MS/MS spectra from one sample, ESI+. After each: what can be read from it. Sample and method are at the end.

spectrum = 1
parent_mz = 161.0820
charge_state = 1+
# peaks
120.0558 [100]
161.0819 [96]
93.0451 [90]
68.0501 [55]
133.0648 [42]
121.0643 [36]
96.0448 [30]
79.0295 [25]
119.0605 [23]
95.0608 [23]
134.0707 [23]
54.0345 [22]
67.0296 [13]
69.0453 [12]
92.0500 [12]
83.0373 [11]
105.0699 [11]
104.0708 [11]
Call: The ion is C8H9N4+. tR 30 s.
Peaks:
  54.0345: C3H4N+ (C5H5N3 lost)
  67.0296: C3H3N2+ (C5H6N2 lost)
  68.0501: C4H6N+ (C4H3N3 lost)
  69.0453: C3H5N2+ (C5H4N2 lost)
  79.0295: C4H3N2+ (C4H6N2 lost)
  92.0500: C6H6N+ (C2H3N3 lost)
  93.0451: C5H5N2+ (C3H4N2 lost)
  95.0608: C5H7N2+ (C3H2N2 lost)
  119.0605: C7H7N2+ (CH2N2 lost)
  120.0558: C6H6N3+ (C2H3N lost)
  121.0643: C6H7N3+•
  134.0707: C7H8N3+ (HCN lost)
  161.0819: C8H9N4+ (precursor)

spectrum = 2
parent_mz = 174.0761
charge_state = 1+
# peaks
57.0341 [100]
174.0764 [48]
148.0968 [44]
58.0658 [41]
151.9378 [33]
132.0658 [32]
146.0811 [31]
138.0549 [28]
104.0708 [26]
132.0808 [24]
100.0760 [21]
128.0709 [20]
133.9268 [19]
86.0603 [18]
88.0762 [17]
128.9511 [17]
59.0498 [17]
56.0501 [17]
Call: The ion is C7H12NO4+. tR 33 s.
Peaks:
  56.0501: C3H6N+ (C4H6O4 lost)
  57.0341: C3H5O+ (C4H7NO3 lost)
  58.0658: C3H8N+ (C4H4O4 lost)
  59.0498: C3H7O+ (C4H5NO3 lost)
  86.0603: C4H8NO+ (C3H4O3 lost)
  88.0762: C4H10NO+ (C3H2O3 lost)
  100.0760: C5H10NO+ (C2H2O3 lost)
  104.0708: C4H10NO2+ (C3H2O2 lost)
  128.0709: C6H10NO2+ (CH2O2 lost)
  132.0658: C5H10NO3+ (C2H2O lost)
  138.0549: C7H8NO2+ (2 H2O lost)
  146.0811: C6H12NO3+ (CO lost)
  174.0764: C7H12NO4+ (precursor)

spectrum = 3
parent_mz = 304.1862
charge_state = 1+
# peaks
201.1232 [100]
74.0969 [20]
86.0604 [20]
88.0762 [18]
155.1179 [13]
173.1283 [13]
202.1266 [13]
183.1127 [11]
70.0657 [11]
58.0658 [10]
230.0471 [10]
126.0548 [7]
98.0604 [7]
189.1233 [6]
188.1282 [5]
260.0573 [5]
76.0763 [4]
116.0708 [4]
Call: Ion formula probably C13H26N3O5+. tR 39 s.
Peaks:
  58.0658: C3H8N+
  70.0657: C4H8N+
  74.0969: C4H12N+
  76.0763: C3H10NO+
  86.0604: C4H8NO+
  88.0762: C4H10NO+
  98.0604: C5H8NO+
  116.0708: C5H10NO2+ (C8H16N2O3 lost)
  126.0548: C6H8NO2+ (C7H18N2O3 lost)
  155.1179: C8H15N2O+ (C5H11NO4 lost)
  173.1283: C8H17N2O2+ (C5H9NO3 lost)
  183.1127: C9H15N2O2+ (C4H11NO3 lost)
  188.1282: C9H18NO3+ (C4H8N2O2 lost)
  189.1233: C8H17N2O3+ (C5H9NO2 lost)
  201.1232: C9H17N2O3+ (C4H9NO2 lost)

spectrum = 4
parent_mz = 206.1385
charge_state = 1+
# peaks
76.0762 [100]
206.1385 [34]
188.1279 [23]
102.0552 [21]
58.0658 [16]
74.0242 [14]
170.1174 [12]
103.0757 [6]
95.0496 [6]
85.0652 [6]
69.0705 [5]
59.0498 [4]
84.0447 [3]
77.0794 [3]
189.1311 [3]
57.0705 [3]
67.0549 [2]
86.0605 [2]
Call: [M+H]+, C9H19NO4, C(C)(C)(CO)C(O)C(=O)NCCCO, Dexpanthenol [level 2] A positional isomer or stereoisomer could give the same spectrum. Belongs to Lipids and lipid-like molecules / Fatty Acyls. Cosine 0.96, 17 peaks. tR 40 s.
Peaks:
  57.0705: C4H9+ (C5H11NO4 lost)
  58.0658: C3H8N+ (C6H12O4 lost)
  59.0498: C3H7O+ (C6H13NO3 lost)
  67.0549: C5H7+ (C4H13NO4 lost)
  69.0705: C5H9+ (C4H11NO4 lost)
  74.0242: C2H4NO2+ (C7H16O2 lost)
  76.0762: C3H10NO+ (C6H10O3 lost)
  84.0447: C4H6NO+ (C5H14O3 lost)
  85.0652: C5H9O+ (C4H11NO3 lost)
  86.0605: C4H8NO+ (C5H12O3 lost)
  95.0496: C6H7O+ (C3H13NO3 lost)
  102.0552: C4H8NO2+ (C5H12O2 lost)
  103.0757: C5H11O2+ (C4H9NO2 lost)
  170.1174: C9H16NO2+ (2 H2O lost)
  188.1279: C9H18NO3+ (H2O lost)
  206.1385: C9H20NO4+ (precursor)

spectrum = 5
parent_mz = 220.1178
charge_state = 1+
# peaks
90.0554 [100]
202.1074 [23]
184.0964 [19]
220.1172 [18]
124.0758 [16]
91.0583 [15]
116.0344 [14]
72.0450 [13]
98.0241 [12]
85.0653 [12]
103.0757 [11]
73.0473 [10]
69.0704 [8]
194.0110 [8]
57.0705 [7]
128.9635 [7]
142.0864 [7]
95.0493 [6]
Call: Level 3: C9H17NO5 | [M+H]+ | pantothenic acid or isomer | CC(C)(CO)C(O)C(=O)NCCC(=O)O. Belongs to Organic oxygen compounds / Organooxygen compounds. tR 42 s.
Peaks:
  57.0705: C4H9+ (C5H9NO5 lost)
  69.0704: C5H9+ (C4H9NO5 lost)
  72.0450: C3H6NO+ (C6H12O4 lost)
  85.0653: C5H9O+ (C4H9NO4 lost)
  90.0554: C3H8NO2+ (C6H10O3 lost)
  95.0493: C6H7O+ (C3H11NO4 lost)
  98.0241: C4H4NO2+ (C5H14O3 lost)
  103.0757: C5H11O2+ (C4H7NO3 lost)
  116.0344: C4H6NO3+ (C5H12O2 lost)
  124.0758: C7H10NO+ (C2H8O4 lost)
  142.0864: C7H12NO2+ (C2H6O3 lost)
  184.0964: C9H14NO3+ (2 H2O lost)
  202.1074: C9H16NO4+ (H2O lost)
  220.1172: C9H18NO5+ (precursor)

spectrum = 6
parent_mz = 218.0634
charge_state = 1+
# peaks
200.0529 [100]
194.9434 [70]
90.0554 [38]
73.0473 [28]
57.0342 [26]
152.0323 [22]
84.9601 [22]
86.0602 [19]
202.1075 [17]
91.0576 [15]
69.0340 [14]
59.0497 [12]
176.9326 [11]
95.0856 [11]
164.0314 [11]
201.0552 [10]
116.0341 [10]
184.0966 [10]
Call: The ion is C6H13NNaO6+. This ion alone may not settle the call. tR 43 s.
Peaks:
  57.0342: C3H5O+ (C3H8NNaO5 lost)
  59.0497: C3H7O+ (C3H6NNaO5 lost)
  69.0340: C4H5O+ (C2H8NNaO5 lost)
  86.0602: C4H8NO+ (C2H5NaO5 lost)
  90.0554: C3H8NO2+ (C3H5NaO4 lost)
  116.0341: C4H6NO3+ (C2H7NaO3 lost)
  200.0529: C6H11NNaO5+ (H2O lost)

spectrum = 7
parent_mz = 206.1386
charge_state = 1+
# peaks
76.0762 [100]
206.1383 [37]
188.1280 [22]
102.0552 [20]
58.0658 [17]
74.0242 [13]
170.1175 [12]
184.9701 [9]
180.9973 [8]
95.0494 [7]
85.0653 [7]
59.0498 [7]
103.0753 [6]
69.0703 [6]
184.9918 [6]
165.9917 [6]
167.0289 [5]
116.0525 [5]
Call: [M+H]+ of C9H19NO4. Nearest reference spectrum Dexpanthenol, CC(C)(CO)C(O)C(=O)NCCCO; the fit is partial, so an isomer is as likely. Class: Fatty Acyls. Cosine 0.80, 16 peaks. tR 46 s.
Peaks:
  58.0658: C3H8N+ (C6H12O4 lost)
  59.0498: C3H7O+ (C6H13NO3 lost)
  69.0703: C5H9+ (C4H11NO4 lost)
  74.0242: C2H4NO2+ (C7H16O2 lost)
  76.0762: C3H10NO+ (C6H10O3 lost)
  85.0653: C5H9O+ (C4H11NO3 lost)
  95.0494: C6H7O+ (C3H13NO3 lost)
  102.0552: C4H8NO2+ (C5H12O2 lost)
  103.0753: C5H11O2+ (C4H9NO2 lost)
  170.1175: C9H16NO2+ (2 H2O lost)
  188.1280: C9H18NO3+ (H2O lost)
  206.1383: C9H20NO4+ (precursor)

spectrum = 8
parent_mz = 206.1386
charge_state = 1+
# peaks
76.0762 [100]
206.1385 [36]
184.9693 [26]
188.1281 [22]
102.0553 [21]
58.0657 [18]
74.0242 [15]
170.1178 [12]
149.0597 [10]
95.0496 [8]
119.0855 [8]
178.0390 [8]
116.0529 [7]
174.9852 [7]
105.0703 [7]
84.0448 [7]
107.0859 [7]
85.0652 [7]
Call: Ion C9H20NO4+, likely [M+H]+ of C9H19NO4; structure open. tR 52 s.
Structure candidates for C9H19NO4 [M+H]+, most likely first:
  Dexpanthenol, CC(C)(CO)C(O)C(=O)NCCCO 0.47
  CC(O)CNC(=O)C(O)C(C)(C)CO (in silico) 0.04
  4,4-dihydroxy-N-(3-hydroxypropyl)-3,3-dimethylbutanamide, CC(C)(CC(=O)NCCCO)C(O)O 0.03
  none of these 0.46
Peaks:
  58.0657: C3H8N+ (C6H12O4 lost)
  74.0242: C2H4NO2+ (C7H16O2 lost)
  76.0762: C3H10NO+ (C6H10O3 lost)
  84.0448: C4H6NO+ (C5H14O3 lost)
  85.0652: C5H9O+ (C4H11NO3 lost)
  95.0496: C6H7O+ (C3H13NO3 lost)
  102.0553: C4H8NO2+ (C5H12O2 lost)
  105.0703: C8H9+ (CH11NO4 lost)
  107.0859: C8H11+ (CH9NO4 lost)
  170.1178: C9H16NO2+ (2 H2O lost)
  188.1281: C9H18NO3+ (H2O lost)
  206.1385: C9H20NO4+ (precursor)

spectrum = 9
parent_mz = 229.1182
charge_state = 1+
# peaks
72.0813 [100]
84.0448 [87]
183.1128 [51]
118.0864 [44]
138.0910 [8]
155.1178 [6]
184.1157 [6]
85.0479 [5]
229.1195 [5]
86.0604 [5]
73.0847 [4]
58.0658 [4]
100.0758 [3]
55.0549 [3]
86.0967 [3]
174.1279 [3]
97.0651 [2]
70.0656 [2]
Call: The ion is C10H17N2O4+. Likely class: Carboxylic acids and derivatives. tR 55 s.
Structure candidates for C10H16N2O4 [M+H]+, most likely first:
  Pyroglutamylvaline, CC(C)C(NC(=O)C1CCC(=O)N1)C(=O)O 0.29
  3-(3,6-dioxo-5-propan-2-ylpiperazin-2-yl)propanoic acid, CC(C)C1NC(=O)C(CCC(=O)O)NC1=O 0.07
  none of these 0.64
Peaks:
  72.0813: C4H10N+ (C6H7NO4 lost)
  84.0448: C4H6NO+ (C6H11NO3 lost)
  86.0604: C4H8NO+ (C6H9NO3 lost)
  118.0864: C5H12NO2+ (C5H5NO2 lost)
  138.0910: C8H12NO+ (C2H5NO3 lost)
  155.1178: C8H15N2O+ (C2H2O3 lost)
  183.1128: C9H15N2O2+ (CH2O2 lost)
  229.1195: C10H17N2O4+ (precursor)

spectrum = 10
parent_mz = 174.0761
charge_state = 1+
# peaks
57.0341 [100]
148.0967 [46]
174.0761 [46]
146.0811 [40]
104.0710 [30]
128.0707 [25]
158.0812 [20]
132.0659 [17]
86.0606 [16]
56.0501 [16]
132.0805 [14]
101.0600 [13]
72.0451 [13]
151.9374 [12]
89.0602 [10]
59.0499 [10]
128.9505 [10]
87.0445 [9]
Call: The ion is C7H12NO4+. tR 56 s.
Peaks:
  56.0501: C3H6N+ (C4H6O4 lost)
  57.0341: C3H5O+ (C4H7NO3 lost)
  59.0499: C3H7O+ (C4H5NO3 lost)
  72.0451: C3H6NO+ (C4H6O3 lost)
  86.0606: C4H8NO+ (C3H4O3 lost)
  87.0445: C4H7O2+ (C3H5NO2 lost)
  89.0602: C4H9O2+ (C3H3NO2 lost)
  101.0600: C5H9O2+ (C2H3NO2 lost)
  104.0710: C4H10NO2+ (C3H2O2 lost)
  128.0707: C6H10NO2+ (CH2O2 lost)
  132.0659: C5H10NO3+ (C2H2O lost)
  146.0811: C6H12NO3+ (CO lost)
  174.0761: C7H12NO4+ (precursor)

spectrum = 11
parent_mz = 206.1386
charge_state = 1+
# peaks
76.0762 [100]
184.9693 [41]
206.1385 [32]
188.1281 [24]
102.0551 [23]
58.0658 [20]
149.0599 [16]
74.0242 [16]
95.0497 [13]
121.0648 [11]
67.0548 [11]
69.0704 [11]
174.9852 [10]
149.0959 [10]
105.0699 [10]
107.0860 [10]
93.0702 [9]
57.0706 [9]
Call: Ion C9H20NO4+, likely [M+H]+ of C9H19NO4; structure open. tR 57 s.
Structure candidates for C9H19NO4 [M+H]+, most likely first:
  Dexpanthenol, CC(C)(CO)C(O)C(=O)NCCCO 0.47
  CC(O)CNC(=O)C(O)C(C)(C)CO (in silico) 0.04
  4,4-dihydroxy-N-(3-hydroxypropyl)-3,3-dimethylbutanamide, CC(C)(CC(=O)NCCCO)C(O)O 0.03
  none of these 0.46
Peaks:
  57.0706: C4H9+ (C5H11NO4 lost)
  58.0658: C3H8N+ (C6H12O4 lost)
  67.0548: C5H7+ (C4H13NO4 lost)
  69.0704: C5H9+ (C4H11NO4 lost)
  74.0242: C2H4NO2+ (C7H16O2 lost)
  76.0762: C3H10NO+ (C6H10O3 lost)
  93.0702: C7H9+ (C2H11NO4 lost)
  95.0497: C6H7O+ (C3H13NO3 lost)
  102.0551: C4H8NO2+ (C5H12O2 lost)
  105.0699: C8H9+ (CH11NO4 lost)
  107.0860: C8H11+ (CH9NO4 lost)
  121.0648: C8H9O+ (CH11NO3 lost)
  188.1281: C9H18NO3+ (H2O lost)
  206.1385: C9H20NO4+ (precursor)

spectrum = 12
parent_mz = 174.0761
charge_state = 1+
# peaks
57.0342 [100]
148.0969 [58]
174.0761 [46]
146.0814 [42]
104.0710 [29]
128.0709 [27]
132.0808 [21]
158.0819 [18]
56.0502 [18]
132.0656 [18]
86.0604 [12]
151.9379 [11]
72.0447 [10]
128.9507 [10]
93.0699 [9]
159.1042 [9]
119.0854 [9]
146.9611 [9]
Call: The ion is C7H12NO4+. tR 62 s.
Peaks:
  56.0502: C3H6N+ (C4H6O4 lost)
  57.0342: C3H5O+ (C4H7NO3 lost)
  72.0447: C3H6NO+ (C4H6O3 lost)
  86.0604: C4H8NO+ (C3H4O3 lost)
  104.0710: C4H10NO2+ (C3H2O2 lost)
  128.0709: C6H10NO2+ (CH2O2 lost)
  132.0656: C5H10NO3+ (C2H2O lost)
  146.0814: C6H12NO3+ (CO lost)
  174.0761: C7H12NO4+ (precursor)

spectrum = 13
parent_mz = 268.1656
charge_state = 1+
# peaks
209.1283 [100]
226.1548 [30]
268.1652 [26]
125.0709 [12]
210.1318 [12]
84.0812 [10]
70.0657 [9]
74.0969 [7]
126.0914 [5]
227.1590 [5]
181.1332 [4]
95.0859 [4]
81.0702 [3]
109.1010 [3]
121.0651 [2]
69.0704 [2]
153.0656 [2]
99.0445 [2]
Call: Ion C13H22N3O3+, likely [M+H]+ of C13H21N3O3; structure open. Likely class: Carboxylic acids and derivatives. tR 65 s.
Structure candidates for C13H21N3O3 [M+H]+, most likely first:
  CC(=O)NCCCCC1NC(=O)C2CCCN2C1=O (in silico) 0.21
  none of these 0.79
Peaks:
  70.0657: C4H8N+ (C9H14N2O3 lost)
  74.0969: C4H12N+ (C9H10N2O3 lost)
  84.0812: C5H10N+ (C8H12N2O3 lost)
  125.0709: C6H9N2O+ (C7H13NO2 lost)
  126.0914: C7H12NO+ (C6H10N2O2 lost)
  209.1283: C11H17N2O2+ (C2H5NO lost)
  226.1548: C11H20N3O2+ (C2H2O lost)
  268.1652: C13H22N3O3+ (precursor)

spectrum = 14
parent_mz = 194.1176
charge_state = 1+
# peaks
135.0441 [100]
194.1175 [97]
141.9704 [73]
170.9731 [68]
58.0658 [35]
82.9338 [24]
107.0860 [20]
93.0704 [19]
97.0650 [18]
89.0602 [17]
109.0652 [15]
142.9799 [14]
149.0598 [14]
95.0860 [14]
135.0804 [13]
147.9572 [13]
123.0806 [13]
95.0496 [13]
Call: The ion is C11H16NO2+. tR 66 s.
Peaks:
  58.0658: C3H8N+ (C8H8O2 lost)
  93.0704: C7H9+ (C4H7NO2 lost)
  95.0496: C6H7O+ (C5H9NO lost)
  95.0860: C7H11+ (C4H5NO2 lost)
  97.0650: C6H9O+ (C5H7NO lost)
  107.0860: C8H11+ (C3H5NO2 lost)
  109.0652: C7H9O+ (C4H7NO lost)
  123.0806: C8H11O+ (C3H5NO lost)
  135.0441: C8H7O2+ (C3H9N lost)
  135.0804: C9H11O+ (C2H5NO lost)
  149.0598: C9H9O2+ (C2H7N lost)
  194.1175: C11H16NO2+ (precursor)

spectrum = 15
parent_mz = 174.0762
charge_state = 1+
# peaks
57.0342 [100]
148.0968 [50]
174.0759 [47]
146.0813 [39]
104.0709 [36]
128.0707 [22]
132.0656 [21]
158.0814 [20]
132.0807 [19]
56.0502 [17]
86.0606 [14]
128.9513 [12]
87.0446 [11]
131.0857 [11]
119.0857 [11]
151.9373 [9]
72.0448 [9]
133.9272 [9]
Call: The ion is C7H12NO4+. tR 68 s.
Peaks:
  56.0502: C3H6N+ (C4H6O4 lost)
  57.0342: C3H5O+ (C4H7NO3 lost)
  72.0448: C3H6NO+ (C4H6O3 lost)
  86.0606: C4H8NO+ (C3H4O3 lost)
  87.0446: C4H7O2+ (C3H5NO2 lost)
  104.0709: C4H10NO2+ (C3H2O2 lost)
  128.0707: C6H10NO2+ (CH2O2 lost)
  132.0656: C5H10NO3+ (C2H2O lost)
  146.0813: C6H12NO3+ (CO lost)
  174.0759: C7H12NO4+ (precursor)

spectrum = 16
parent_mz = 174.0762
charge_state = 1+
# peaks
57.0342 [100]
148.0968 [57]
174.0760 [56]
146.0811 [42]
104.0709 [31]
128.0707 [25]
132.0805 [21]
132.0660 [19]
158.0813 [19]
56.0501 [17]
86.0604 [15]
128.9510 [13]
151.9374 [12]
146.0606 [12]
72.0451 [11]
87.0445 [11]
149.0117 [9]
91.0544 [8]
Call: The ion is C7H12NO4+. tR 73 s.
Peaks:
  56.0501: C3H6N+ (C4H6O4 lost)
  57.0342: C3H5O+ (C4H7NO3 lost)
  72.0451: C3H6NO+ (C4H6O3 lost)
  86.0604: C4H8NO+ (C3H4O3 lost)
  87.0445: C4H7O2+ (C3H5NO2 lost)
  104.0709: C4H10NO2+ (C3H2O2 lost)
  128.0707: C6H10NO2+ (CH2O2 lost)
  132.0660: C5H10NO3+ (C2H2O lost)
  146.0811: C6H12NO3+ (CO lost)
  174.0760: C7H12NO4+ (precursor)

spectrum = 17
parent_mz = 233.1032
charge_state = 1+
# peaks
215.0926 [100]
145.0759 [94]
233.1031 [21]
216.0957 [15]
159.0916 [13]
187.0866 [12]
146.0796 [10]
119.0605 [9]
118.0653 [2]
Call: Ion C11H13N4O2+, likely [M+H]+ of C11H12N4O2; structure open. tR 74 s.
Structure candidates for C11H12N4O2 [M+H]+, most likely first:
  3-[1-(4-aminophenyl)triazol-4-yl]propanoic acid, Nc1ccc(-n2cc(CCC(=O)O)nn2)cc1 0.11
  none of these 0.89
Peaks:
  119.0605: C7H7N2+ (C4H6N2O2 lost)
  145.0759: C9H9N2+ (C2H4N2O2 lost)
  159.0916: C10H11N2+ (CH2N2O2 lost)
  215.0926: C11H11N4O+ (H2O lost)
  233.1031: C11H13N4O2+ (precursor)

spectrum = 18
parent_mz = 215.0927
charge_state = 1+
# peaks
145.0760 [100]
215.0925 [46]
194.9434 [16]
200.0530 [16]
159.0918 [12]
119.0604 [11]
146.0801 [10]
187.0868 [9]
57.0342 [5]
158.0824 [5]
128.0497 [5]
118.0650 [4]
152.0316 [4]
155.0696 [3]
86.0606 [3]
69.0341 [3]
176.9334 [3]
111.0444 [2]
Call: The ion is C11H11N4O+. This ion alone may not settle the call. tR 75 s.
Peaks:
  57.0342: C3H5O+ (C8H6N4 lost)
  118.0650: C8H8N+ (C3H3N3O lost)
  119.0604: C7H7N2+ (C4H4N2O lost)
  128.0497: C9H6N+ (C2H5N3O lost)
  145.0760: C9H9N2+ (C2H2N2O lost)
  159.0918: C10H11N2+ (CN2O lost)
  215.0925: C11H11N4O+ (precursor)

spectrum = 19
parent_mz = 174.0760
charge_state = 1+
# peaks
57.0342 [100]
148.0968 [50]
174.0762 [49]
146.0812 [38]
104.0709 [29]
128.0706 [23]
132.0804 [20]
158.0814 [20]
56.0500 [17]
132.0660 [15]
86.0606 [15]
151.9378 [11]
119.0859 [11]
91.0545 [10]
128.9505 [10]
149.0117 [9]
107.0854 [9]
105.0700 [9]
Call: The ion is C7H12NO4+. tR 79 s.
Peaks:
  56.0500: C3H6N+ (C4H6O4 lost)
  57.0342: C3H5O+ (C4H7NO3 lost)
  86.0606: C4H8NO+ (C3H4O3 lost)
  104.0709: C4H10NO2+ (C3H2O2 lost)
  128.0706: C6H10NO2+ (CH2O2 lost)
  132.0660: C5H10NO3+ (C2H2O lost)
  146.0812: C6H12NO3+ (CO lost)
  174.0762: C7H12NO4+ (precursor)

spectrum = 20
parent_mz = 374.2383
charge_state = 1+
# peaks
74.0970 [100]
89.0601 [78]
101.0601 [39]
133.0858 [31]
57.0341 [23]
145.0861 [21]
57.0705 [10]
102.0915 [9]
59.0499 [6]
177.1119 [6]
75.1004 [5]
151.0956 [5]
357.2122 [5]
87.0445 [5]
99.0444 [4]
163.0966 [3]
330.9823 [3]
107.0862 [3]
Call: The ion is C15H36NO9+. Likely class: Glycerolipids. tR 84 s.
Peaks:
  57.0341: C3H5O+
  57.0705: C4H9+
  59.0499: C3H7O+
  87.0445: C4H7O2+
  89.0601: C4H9O2+
  101.0601: C5H9O2+
  177.1119: C8H17O4+ (C7H19NO5 lost)
  357.2122: C15H33O9+ (NH3 lost)

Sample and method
Source given for the study: environmental samples
Mass spectrometer: Q Exactive HF
Study design: Non-targeted LC-MS/MS profiling of the soil metabolome from a forest, sampled. The runs are soil samples with blanks and pooled QC; no treatment groups are defined.
Preparation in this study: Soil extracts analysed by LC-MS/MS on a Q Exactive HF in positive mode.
Method: positive mode LC-MS/MS, Q Exactive HF
Setting: forest
Material: forest soil
Study: Tuebingen Forest Soil Meta-Metabolome
Repository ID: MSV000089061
